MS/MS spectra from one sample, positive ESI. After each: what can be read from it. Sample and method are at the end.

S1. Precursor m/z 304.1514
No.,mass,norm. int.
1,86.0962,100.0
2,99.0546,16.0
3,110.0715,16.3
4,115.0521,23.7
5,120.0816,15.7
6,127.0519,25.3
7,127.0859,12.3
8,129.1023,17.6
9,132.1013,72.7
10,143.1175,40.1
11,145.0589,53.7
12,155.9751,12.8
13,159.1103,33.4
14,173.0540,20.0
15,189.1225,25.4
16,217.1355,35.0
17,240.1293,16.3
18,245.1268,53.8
Likely formula C12H21N3O6 ([M+H]+, ion C12H22N3O6+). Eluted at 1.8 min.
Annotated peaks: 86.0962 = C5H12N+ | 99.0546 = C4H7N2O+ | 110.0715 = C5H8N3+ loss of C7H14O6 | 120.0816 = C8H10N+ loss of C4H12N2O6 | 127.0859 = C6H11N2O+ loss of C6H11NO5 | 129.1023 = C6H13N2O+ loss of C6H9NO5 | 132.1013 = C6H14NO2+ loss of C6H8N2O4 | 143.1175 = C7H15N2O+ loss of C5H7NO5 | 189.1225 = C8H17N2O3+ loss of C4H5NO3
Possible structures for C12H21N3O6 [M+H]+ (probability): 0.14 Asp-Gly-Leu, CC(C)CC(NC(=O)CNC(=O)C(N)CC(=O)O)C(=O)O | 0.08 Asp-Gly-Ile, CCC(C)C(NC(=O)CNC(=O)C(N)CC(=O)O)C(=O)O | 0.78 not listed

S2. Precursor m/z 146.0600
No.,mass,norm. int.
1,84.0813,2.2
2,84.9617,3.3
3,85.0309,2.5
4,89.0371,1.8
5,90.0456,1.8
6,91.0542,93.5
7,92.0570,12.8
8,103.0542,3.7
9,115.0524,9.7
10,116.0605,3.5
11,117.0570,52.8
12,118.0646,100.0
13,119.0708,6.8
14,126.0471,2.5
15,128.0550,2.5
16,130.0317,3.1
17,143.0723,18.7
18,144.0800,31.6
Composition C9H8NO+; not identified further. Likely class: Indoles and derivatives. May be an in-source fragment. Eluted at 1.9 min.
Annotated peaks: 91.0542 = C7H7+ loss of C2HNO | 117.0570 = C8H7N+• | 118.0646 = C8H8N+ loss of CO

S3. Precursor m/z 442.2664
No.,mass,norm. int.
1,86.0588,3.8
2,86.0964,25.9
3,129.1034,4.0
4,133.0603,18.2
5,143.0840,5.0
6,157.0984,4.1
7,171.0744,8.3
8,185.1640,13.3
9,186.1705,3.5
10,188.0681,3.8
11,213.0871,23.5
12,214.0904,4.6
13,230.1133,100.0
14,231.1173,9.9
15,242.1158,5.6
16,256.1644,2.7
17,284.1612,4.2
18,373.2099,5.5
Likely formula C20H35N5O6 ([M+H]+, ion C20H36N5O6+). Eluted at 2.0 min.
Annotated peaks: 86.0964 = C5H12N+ | 133.0603 = C4H9N2O3+ | 213.0871 = C9H13N2O4+ | 230.1133 = C9H16N3O4+ | 284.1612 = C13H22N3O4+ loss of C7H14N2O2 | 373.2099 = C16H29N4O6+ loss of C4H7N
Possible structures for C20H35N5O6 [M+H]+ (probability): 0.09 CC(C)CC(N)C(=O)NC(C(=O)N1CCCC1C(=O)NC(CC(N)=O)C(=O)O)C(C)C (in silico) | 0.06 CCC(C)C(N)C(=O)NC(C(=O)N1CCCC1C(=O)NC(CC(N)=O)C(=O)O)C(C)C (in silico) | 0.85 not listed

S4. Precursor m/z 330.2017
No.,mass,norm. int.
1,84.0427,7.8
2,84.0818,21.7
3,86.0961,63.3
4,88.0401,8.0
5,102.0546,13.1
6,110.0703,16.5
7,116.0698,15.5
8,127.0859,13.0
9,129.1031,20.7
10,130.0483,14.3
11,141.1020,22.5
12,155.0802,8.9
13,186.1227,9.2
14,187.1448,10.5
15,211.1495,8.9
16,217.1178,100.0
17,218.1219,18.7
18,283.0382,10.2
Likely formula C15H27N3O5 ([M+H]+, ion C15H28N3O5+). Eluted at 2.1 min.
Annotated peaks: 84.0818 = C5H10N+ | 86.0961 = C5H12N+ | 88.0401 = C3H6NO2+ | 102.0546 = C4H8NO2+ | 116.0698 = C5H10NO2+ | 127.0859 = C6H11N2O+ | 129.1031 = C6H13N2O+ | 141.1020 = C7H13N2O+ loss of C8H15NO4 | 187.1448 = C9H19N2O2+ loss of C6H9NO3 | 217.1178 = C9H17N2O4+ loss of C6H11NO

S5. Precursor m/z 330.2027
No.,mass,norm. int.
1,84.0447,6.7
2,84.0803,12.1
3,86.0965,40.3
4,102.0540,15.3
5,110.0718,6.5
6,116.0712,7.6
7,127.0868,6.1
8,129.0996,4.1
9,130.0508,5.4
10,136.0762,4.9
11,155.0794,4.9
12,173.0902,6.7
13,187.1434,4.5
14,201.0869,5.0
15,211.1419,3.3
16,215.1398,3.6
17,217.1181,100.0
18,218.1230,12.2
Likely formula C15H27N3O5 ([M+H]+, ion C15H28N3O5+). Eluted at 2.2 min.
Annotated peaks: 84.0447 = C4H6NO+ | 84.0803 = C5H10N+ | 86.0965 = C5H12N+ | 110.0718 = C5H8N3+ | 116.0712 = C5H10NO2+ | 127.0868 = C6H11N2O+ | 130.0508 = C5H8NO3+ | 136.0762 = C8H10NO+ loss of C7H18N2O4 | 187.1434 = C9H19N2O2+ loss of C6H9NO3 | 201.0869 = C8H13N2O4+ loss of C7H15NO | 217.1181 = C9H17N2O4+ loss of C6H11NO

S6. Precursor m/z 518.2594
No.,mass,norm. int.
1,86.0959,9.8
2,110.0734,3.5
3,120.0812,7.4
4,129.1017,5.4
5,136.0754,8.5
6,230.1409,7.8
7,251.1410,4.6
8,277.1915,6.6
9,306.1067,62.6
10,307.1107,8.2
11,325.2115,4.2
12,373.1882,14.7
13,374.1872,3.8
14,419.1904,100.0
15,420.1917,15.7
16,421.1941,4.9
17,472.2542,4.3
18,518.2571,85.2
Likely formula C23H37N5O7 ([M+Na]+, ion C23H37N5NaO7+). Eluted at 2.7 min.
Annotated peaks: 86.0959 = C5H12N+ | 120.0812 = C8H10N+ | 129.1017 = C6H13N2O+ | 136.0754 = C8H10NO+ | 230.1409 = C12H16N5+ | 251.1410 = C16H20NaO+ | 306.1067 = C12H17N3NaO5+ | 472.2542 = C22H35N5NaO5+ loss of CH2O2 | 518.2571 = C23H37N5NaO7+ (precursor)

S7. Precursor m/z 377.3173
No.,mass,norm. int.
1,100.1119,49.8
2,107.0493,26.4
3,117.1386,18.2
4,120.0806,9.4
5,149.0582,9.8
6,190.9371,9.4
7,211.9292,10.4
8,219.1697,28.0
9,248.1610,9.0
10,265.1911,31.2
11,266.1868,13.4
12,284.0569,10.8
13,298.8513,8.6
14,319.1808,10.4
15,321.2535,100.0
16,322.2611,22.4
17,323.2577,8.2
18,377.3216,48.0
Composition C23H41N2O2+; not identified further. Eluted at 4.0 min.
Annotated peaks: 100.1119 = C6H14N+ | 107.0493 = C7H7O+ | 117.1386 = C6H17N2+ | 120.0806 = C8H10N+ | 265.1911 = C15H25N2O2+ loss of C8H16 | 321.2535 = C19H33N2O2+ loss of C4H8 | 322.2611 = C19H34N2O2+•
Possible structures for C23H40N2O2 [M+H]+ (probability): 0.21 CC(C)(C)c1cc(CCC(=O)NCCCCCCN)cc(C(C)(C)C)c1O | 0.04 CCCCCC(N)NC(=O)CCc1cc(C(C)(C)C)c(O)c(C(C)(C)C)c1 | 0.75 not listed

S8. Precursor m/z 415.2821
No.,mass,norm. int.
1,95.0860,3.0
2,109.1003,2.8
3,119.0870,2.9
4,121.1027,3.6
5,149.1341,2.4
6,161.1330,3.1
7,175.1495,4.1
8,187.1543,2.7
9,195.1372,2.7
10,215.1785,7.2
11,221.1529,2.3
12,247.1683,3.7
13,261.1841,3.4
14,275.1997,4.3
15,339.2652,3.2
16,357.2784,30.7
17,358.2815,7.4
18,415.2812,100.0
Composition C24H40NaO4+; not identified further. Likely class: Steroids and steroid derivatives. Eluted at 5.9 min.
Annotated peaks: 95.0860 = C7H11+ | 109.1003 = C8H13+ | 161.1330 = C12H17+ | 195.1372 = C12H19O2+ | 221.1529 = C14H21O2+ loss of C10H19NaO2 | 339.2652 = C22H36NaO+ loss of C2H4O3 | 415.2812 = C24H40NaO4+ (precursor)

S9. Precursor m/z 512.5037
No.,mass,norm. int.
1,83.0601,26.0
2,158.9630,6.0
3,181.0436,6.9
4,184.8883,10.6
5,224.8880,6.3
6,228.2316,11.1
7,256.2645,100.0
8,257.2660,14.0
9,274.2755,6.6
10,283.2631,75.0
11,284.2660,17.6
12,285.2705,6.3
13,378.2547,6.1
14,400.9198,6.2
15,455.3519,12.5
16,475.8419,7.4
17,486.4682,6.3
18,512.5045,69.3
Composition C32H66NO3+; not identified further. Eluted at 6.7 min.
Annotated peaks: 228.2316 = C14H30NO+ | 256.2645 = C16H34NO+ | 274.2755 = C16H36NO2+ | 283.2631 = C18H35O2+ | 512.5045 = C32H66NO3+ (precursor)

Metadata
Source given for the study: multiple bacteria species
MS platform: maXis
Study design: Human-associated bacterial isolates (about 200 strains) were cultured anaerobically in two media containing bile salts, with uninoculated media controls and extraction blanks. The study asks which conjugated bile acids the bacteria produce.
Strain: Clostridiales bacterium 4_1_37FAA
Extract: methanol
Method: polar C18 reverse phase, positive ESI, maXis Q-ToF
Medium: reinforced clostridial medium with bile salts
Time: 72 h anaerobic incubation
Material: bacterial culture
Title: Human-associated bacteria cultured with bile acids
